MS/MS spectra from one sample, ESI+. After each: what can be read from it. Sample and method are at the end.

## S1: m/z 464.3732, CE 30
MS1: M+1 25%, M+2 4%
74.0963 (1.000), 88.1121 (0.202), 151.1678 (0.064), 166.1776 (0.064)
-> Ion formula C28H50NO4+; adduct and structure open. Confidence 0.92. Elutes at 1298 s.
Assigned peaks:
- 74.0963: C4H12N+
- 88.1121: C5H14N+

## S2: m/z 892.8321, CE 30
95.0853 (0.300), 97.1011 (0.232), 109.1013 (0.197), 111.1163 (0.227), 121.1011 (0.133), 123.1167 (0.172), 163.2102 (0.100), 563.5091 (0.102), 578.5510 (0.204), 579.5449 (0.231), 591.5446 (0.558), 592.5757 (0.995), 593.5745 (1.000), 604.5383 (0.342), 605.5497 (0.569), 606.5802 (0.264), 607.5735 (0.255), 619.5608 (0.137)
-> Ion formula C56H110NO6+; adduct and structure open. Class: Glycerolipids. Confidence 0.91. Elutes at 1298 s.
Assigned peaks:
- 95.0853: C7H11+
- 97.1011: C7H13+
- 109.1013: C8H13+
- 111.1163: C8H15+
- 121.1011: C9H13+
- 123.1167: C9H15+
- 578.5510: C37H72NO3+
- 605.5497: C39H73O4+
- 606.5802: C39H76NO3+

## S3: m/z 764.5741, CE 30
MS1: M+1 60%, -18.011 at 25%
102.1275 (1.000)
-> No annotation. Elutes at 1299 s.

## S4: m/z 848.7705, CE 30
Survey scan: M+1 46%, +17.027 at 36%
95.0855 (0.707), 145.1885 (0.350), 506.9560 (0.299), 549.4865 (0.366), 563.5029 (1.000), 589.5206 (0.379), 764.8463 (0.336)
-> Level 3: TG 50:2 | C53H98O6 | [M+NH4]+. Elutes at 1300 s.
Assigned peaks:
- 95.0855: C7H11+
- 549.4865: C35H65O4+
- 563.5029: C36H67O4+

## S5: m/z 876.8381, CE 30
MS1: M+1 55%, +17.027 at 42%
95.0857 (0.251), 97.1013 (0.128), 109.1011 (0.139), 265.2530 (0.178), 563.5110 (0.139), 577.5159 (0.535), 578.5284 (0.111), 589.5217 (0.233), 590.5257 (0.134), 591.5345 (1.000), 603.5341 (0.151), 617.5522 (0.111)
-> Ion C56H110NO5+, likely [M+NH4]+ of C56H106O5; structure open. Confidence 0.91. Elutes at 1301 s.
Assigned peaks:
- 95.0857: C7H11+
- 97.1013: C7H13+
- 109.1011: C8H13+
- 265.2530: C18H33O+
- 590.5257: C38H70O4+•
- 591.5345: C38H71O4+

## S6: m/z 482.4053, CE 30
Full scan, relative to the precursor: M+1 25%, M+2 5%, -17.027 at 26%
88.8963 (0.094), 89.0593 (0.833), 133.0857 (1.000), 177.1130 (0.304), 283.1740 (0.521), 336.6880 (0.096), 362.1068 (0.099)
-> Ion C25H56NO7+, likely [M+NH4]+ of C25H52O7; structure open. Class: Organooxygen compounds. Confidence 0.93. Elutes at 1301 s.
Assigned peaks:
- 283.1740: C12H27O7+
Structure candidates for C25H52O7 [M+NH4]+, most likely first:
- CCCCCCCCCCCCCOCCOCCOCCOCCOCCOCCO 0.28
- CCCCCCCCCCCC(C)OCCOCCOCCOCCOCCOCCO (in silico) 0.06
- something else 0.66

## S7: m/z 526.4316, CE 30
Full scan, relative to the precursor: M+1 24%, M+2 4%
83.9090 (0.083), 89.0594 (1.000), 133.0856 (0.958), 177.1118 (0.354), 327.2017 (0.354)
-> Ion C27H60NO8+, likely [M+NH4]+ of C27H56O8; structure open. Class: Organooxygen compounds. Confidence 0.98. Elutes at 1301 s.
Assigned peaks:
- 327.2017: C14H31O8+
Structure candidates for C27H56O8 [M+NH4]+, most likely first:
- CCCCCCCCCCCCCOCCOCCOCCOCCOCCOCCOCCO 0.19
- CCCCCCCCCCCC(C)OCCOCCOCCOCCOCCOCCOCCO (in silico) 0.10
- something else 0.71

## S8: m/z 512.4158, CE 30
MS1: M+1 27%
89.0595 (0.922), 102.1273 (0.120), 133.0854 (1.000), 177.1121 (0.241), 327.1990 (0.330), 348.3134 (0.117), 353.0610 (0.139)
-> Ion C26H58NO8+, likely [M+NH4]+ of C26H54O8; structure open. Class: Organooxygen compounds. Confidence 0.95. Elutes at 1301 s.
Assigned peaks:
- 89.0595: C4H9O2+
- 133.0854: C6H13O3+
- 177.1121: C8H17O4+
Structure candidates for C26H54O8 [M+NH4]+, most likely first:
- Dodecylheptaglycol, CCCCCCCCCCCCOCCOCCOCCOCCOCCOCCOCCO 0.30
- CCCCCCCCCCC(C)OCCOCCOCCOCCOCCOCCOCCO (in silico) 0.05
- something else 0.65

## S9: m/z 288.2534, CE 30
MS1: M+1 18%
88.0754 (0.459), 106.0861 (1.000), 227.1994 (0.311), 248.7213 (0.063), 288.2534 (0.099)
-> Lauryl diethanolamide, CCCCCCCCCCCC(=O)N(CCO)CCO or a close isomer (C16H33NO3, [M+H]+). Class: Fatty Acyls. Confidence 0.99. Elutes at 1302 s.
Assigned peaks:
- 88.0754: C4H10NO+
- 106.0861: C4H12NO2+
- 227.1994: C14H27O2+ (loss of C2H7NO)
- 288.2534: C16H34NO3+ (precursor)
Structure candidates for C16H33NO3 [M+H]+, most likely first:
- Lauryl diethanolamide, CCCCCCCCCCCC(=O)N(CCO)CCO 0.16
- something else 0.84

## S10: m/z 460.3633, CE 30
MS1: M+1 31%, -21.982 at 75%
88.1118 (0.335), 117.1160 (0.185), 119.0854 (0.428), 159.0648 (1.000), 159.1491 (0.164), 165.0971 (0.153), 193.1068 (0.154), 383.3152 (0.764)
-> Ion formula C25H50NO6+; adduct and structure open. Confidence 0.99. Elutes at 1302 s.
Assigned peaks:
- 119.0854: C9H11+
- 159.0648: C7H11O4+
- 193.1068: C8H17O5+
- 383.3152: C23H43O4+ (loss of C2H7NO2)

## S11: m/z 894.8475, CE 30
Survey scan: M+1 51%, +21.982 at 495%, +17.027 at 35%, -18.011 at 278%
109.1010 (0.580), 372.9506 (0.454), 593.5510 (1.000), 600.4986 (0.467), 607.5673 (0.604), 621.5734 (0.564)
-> Level 3: TG 53:0 | C56H108O6 | [M+NH4]+. Elutes at 1302 s.
Assigned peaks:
- 109.1010: C8H13+
- 593.5510: C38H73O4+

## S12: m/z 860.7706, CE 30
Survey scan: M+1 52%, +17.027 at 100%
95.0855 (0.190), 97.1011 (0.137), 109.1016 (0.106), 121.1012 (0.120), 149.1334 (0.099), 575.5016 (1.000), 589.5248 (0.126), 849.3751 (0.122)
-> Lipid: TG 51:3 (C54H98O6, [M+NH4]+). Only the total of carbons and double bonds is known. Elutes at 1303 s.
Assigned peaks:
- 95.0855: C7H11+
- 97.1011: C7H13+
- 109.1016: C8H13+
- 121.1012: C9H13+
- 575.5016: C37H67O4+

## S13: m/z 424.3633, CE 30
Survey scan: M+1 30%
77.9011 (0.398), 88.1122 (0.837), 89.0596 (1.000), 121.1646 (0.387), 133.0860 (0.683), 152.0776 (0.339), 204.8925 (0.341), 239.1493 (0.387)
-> Ion formula C22H50NO6+; adduct and structure open. Class: Organooxygen compounds. Confidence 0.99. Elutes at 1303 s.
Assigned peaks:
- 239.1493: C10H23O6+

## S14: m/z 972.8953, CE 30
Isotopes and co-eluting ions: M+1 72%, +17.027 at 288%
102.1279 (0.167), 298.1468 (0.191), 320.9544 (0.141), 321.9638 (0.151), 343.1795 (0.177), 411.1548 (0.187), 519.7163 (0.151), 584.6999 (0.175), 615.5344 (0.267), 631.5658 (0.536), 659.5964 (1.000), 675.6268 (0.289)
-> Ion formula C62H118NO6+; adduct and structure open. Class: Glycerolipids. Confidence 0.99. Elutes at 1304 s.
Assigned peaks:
- 615.5344: C40H71O4+
- 631.5658: C41H75O4+
- 659.5964: C43H79O4+
- 675.6268: C44H83O4+

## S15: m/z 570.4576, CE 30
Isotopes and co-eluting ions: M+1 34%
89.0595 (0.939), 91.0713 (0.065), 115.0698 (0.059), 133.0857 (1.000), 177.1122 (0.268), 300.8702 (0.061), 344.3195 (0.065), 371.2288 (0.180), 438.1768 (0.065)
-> Ion C29H64NO9+, likely [M+NH4]+ of C29H60O9; structure open. Class: Organooxygen compounds. Confidence 0.94. Elutes at 1304 s.
Assigned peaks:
- 89.0595: C4H9O2+
- 133.0857: C6H13O3+
- 177.1122: C8H17O4+
Structure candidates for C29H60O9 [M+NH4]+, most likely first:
- CCCCCCCCCCCC(C)OCCOCCOCCOCCOCCOCCOCCOCCO 0.26
- CCCCCCCCCCCCCOCCOCCOCCOCCOCCOCCOCCOCCO 0.14
- CCCCCCCCCCC(CC)OCCOCCOCCOCCOCCOCCOCCOCCO (in silico) 0.04
- CCCCCCC(CCCCCC)OCCOCCOCCOCCOCCOCCOCCOCCO (in silico) 0.03
- something else 0.53

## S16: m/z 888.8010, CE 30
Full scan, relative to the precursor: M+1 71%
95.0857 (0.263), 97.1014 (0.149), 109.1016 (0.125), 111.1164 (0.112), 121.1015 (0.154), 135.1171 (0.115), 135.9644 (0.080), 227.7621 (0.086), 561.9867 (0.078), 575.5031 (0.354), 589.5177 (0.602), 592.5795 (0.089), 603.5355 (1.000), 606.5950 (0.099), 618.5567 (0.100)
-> triacylglycerol; TG 53:3; C56H102O6; [M+NH4]+. Sum composition; the individual chains are not resolved. Elutes at 1304 s.
Assigned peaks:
- 95.0857: C7H11+
- 97.1014: C7H13+
- 109.1016: C8H13+
- 111.1164: C8H15+
- 121.1015: C9H13+
- 135.1171: C10H15+
- 575.5031: C37H67O4+
- 589.5177: C38H69O4+
- 603.5355: C39H71O4+
- 618.5567: C40H74O4+•

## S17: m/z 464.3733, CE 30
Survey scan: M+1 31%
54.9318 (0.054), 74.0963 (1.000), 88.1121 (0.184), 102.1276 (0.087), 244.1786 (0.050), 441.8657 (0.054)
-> Ion formula C28H50NO4+; adduct and structure open. Confidence 0.98. Elutes at 1304 s.
Assigned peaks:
- 74.0963: C4H12N+
- 88.1121: C5H14N+
- 102.1276: C6H16N+

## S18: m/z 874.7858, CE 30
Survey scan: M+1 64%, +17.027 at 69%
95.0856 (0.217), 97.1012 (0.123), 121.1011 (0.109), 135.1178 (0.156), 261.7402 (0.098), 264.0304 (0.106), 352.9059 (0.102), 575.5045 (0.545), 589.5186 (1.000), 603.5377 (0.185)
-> triacylglycerol; TG 52:3; C55H100O6; [M+NH4]+. Elutes at 1304 s.
Assigned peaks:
- 95.0856: C7H11+
- 97.1012: C7H13+
- 121.1011: C9H13+
- 589.5186: C38H69O4+

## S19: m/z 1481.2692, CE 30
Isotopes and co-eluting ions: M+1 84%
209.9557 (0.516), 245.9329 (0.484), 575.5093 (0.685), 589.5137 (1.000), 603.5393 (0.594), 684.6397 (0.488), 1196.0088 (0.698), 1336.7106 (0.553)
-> Not annotated. Elutes at 1304 s.

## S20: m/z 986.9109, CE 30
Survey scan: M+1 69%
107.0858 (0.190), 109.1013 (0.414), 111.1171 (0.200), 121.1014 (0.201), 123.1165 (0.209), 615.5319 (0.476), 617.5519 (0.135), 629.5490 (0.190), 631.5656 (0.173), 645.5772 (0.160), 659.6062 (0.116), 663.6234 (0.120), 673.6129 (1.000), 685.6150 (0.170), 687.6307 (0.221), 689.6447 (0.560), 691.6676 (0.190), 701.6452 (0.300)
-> Lipid: TG 60:3 (C63H116O6, [M+NH4]+). Elutes at 1305 s.
Assigned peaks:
- 107.0858: C8H11+
- 109.1013: C8H13+
- 111.1171: C8H15+
- 121.1014: C9H13+
- 123.1165: C9H15+
- 615.5319: C40H71O4+
- 629.5490: C41H73O4+
- 631.5656: C41H75O4+
- 673.6129: C44H81O4+
- 689.6447: C45H85O4+

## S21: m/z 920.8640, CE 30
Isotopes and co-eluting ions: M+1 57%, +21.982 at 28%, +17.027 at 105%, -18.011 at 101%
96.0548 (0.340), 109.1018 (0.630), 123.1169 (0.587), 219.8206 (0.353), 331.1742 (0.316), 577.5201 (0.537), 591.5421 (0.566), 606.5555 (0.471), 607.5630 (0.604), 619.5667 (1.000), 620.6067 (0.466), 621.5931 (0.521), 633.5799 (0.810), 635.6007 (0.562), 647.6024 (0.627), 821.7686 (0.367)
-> [M+NH4]+ of TG 55:1, C58H110O6 (rule-based lipid annotation). Sum composition; the individual chains are not resolved. Elutes at 1305 s.
Assigned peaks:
- 109.1018: C8H13+
- 123.1169: C9H15+
- 619.5667: C40H75O4+
- 633.5799: C41H77O4+

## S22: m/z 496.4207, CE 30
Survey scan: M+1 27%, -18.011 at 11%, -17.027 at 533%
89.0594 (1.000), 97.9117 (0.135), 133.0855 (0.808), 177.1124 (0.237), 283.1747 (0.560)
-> Ion C26H58NO7+, likely [M+NH4]+ of C26H54O7; structure open. Class: Organooxygen compounds. Confidence 0.91. Elutes at 1305 s.
Assigned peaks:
- 283.1747: C12H27O7+
Structure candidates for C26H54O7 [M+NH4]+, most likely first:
- 3,6,9,12,15,18-Hexaoxadotriacontan-1-ol, CCCCCCCCCCCCCCOCCOCCOCCOCCOCCOCCO 0.30
- CCCCCCCCCCCCC(C)OCCOCCOCCOCCOCCOCCO (in silico) 0.07
- something else 0.63

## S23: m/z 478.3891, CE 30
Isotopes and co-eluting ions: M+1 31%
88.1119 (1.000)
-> Ion formula C29H52NO4+; adduct and structure open. Class: Steroids and steroid derivatives. Confidence 0.93. Elutes at 1306 s.
Assigned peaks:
- 88.1119: C5H14N+

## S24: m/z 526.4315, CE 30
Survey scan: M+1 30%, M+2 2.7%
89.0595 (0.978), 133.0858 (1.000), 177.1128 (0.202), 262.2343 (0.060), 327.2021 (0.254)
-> Ion C27H60NO8+, likely [M+NH4]+ of C27H56O8; structure open. Class: Organooxygen compounds. Confidence 0.98. Elutes at 1307 s.
Structure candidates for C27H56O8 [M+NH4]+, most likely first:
- CCCCCCCCCCCCCOCCOCCOCCOCCOCCOCCOCCO 0.19
- CCCCCCCCCCCC(C)OCCOCCOCCOCCOCCOCCOCCO (in silico) 0.10
- something else 0.71

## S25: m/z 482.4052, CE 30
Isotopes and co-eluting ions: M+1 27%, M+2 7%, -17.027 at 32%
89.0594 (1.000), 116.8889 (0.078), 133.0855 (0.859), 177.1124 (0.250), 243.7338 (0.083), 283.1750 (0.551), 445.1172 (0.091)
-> Ion C25H56NO7+, likely [M+NH4]+ of C25H52O7; structure open. Class: Organooxygen compounds. Confidence 0.93. Elutes at 1307 s.
Assigned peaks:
- 283.1750: C12H27O7+
Structure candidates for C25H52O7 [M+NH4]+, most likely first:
- CCCCCCCCCCCCCOCCOCCOCCOCCOCCOCCO 0.28
- CCCCCCCCCCCC(C)OCCOCCOCCOCCOCCOCCO (in silico) 0.06
- something else 0.66

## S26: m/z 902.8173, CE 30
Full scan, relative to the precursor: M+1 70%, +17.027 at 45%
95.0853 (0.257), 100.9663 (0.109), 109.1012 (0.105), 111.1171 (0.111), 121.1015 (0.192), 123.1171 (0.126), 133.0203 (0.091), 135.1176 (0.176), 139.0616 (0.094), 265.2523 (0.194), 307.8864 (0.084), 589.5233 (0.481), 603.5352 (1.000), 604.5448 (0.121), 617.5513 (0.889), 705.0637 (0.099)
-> Level 3: TG 54:3 | C57H104O6 | [M+NH4]+. Elutes at 1307 s.
Assigned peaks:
- 95.0853: C7H11+
- 109.1012: C8H13+
- 111.1171: C8H15+
- 121.1015: C9H13+
- 123.1171: C9H15+
- 265.2523: C18H33O+
- 603.5352: C39H71O4+

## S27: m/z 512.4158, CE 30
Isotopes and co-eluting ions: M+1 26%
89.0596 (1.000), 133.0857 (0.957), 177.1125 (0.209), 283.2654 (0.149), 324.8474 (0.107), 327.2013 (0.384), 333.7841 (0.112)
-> Ion C26H58NO8+, likely [M+NH4]+ of C26H54O8; structure open. Confidence 0.95. Elutes at 1307 s.
Assigned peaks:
- 89.0596: C4H9O2+
- 133.0857: C6H13O3+
- 177.1125: C8H17O4+
- 327.2013: C14H31O8+
Structure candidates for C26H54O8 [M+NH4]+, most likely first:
- Dodecylheptaglycol, CCCCCCCCCCCCOCCOCCOCCOCCOCCOCCOCCO 0.30
- CCCCCCCCCCC(C)OCCOCCOCCOCCOCCOCCOCCO (in silico) 0.05
- something else 0.65

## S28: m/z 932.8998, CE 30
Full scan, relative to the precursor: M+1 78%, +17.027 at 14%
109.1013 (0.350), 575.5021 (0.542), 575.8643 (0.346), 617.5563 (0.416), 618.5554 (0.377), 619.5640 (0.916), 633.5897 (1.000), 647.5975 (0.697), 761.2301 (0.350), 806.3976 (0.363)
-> No confident match or formula. Elutes at 1308 s.

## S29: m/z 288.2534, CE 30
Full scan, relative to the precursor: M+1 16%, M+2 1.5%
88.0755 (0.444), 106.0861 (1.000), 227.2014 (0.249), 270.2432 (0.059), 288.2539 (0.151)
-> Lauryl diethanolamide, CCCCCCCCCCCC(=O)N(CCO)CCO or a close isomer (C16H33NO3, [M+H]+). Confidence 0.99. Elutes at 1308 s.
Assigned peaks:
- 88.0755: C4H10NO+
- 106.0861: C4H12NO2+
- 270.2432: C16H32NO2+ (loss of H2O)
- 288.2539: C16H34NO3+ (precursor)
Structure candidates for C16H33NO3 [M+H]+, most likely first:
- Lauryl diethanolamide, CCCCCCCCCCCC(=O)N(CCO)CCO 0.16
- something else 0.84

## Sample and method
Acquired on: Thermo Orbitrap ID-X Tribrid
Study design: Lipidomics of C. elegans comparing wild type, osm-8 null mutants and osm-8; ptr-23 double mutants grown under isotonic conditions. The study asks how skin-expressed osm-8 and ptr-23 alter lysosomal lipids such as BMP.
Method: positive mode lipidomics, C18
Run type: pooled QC
Sample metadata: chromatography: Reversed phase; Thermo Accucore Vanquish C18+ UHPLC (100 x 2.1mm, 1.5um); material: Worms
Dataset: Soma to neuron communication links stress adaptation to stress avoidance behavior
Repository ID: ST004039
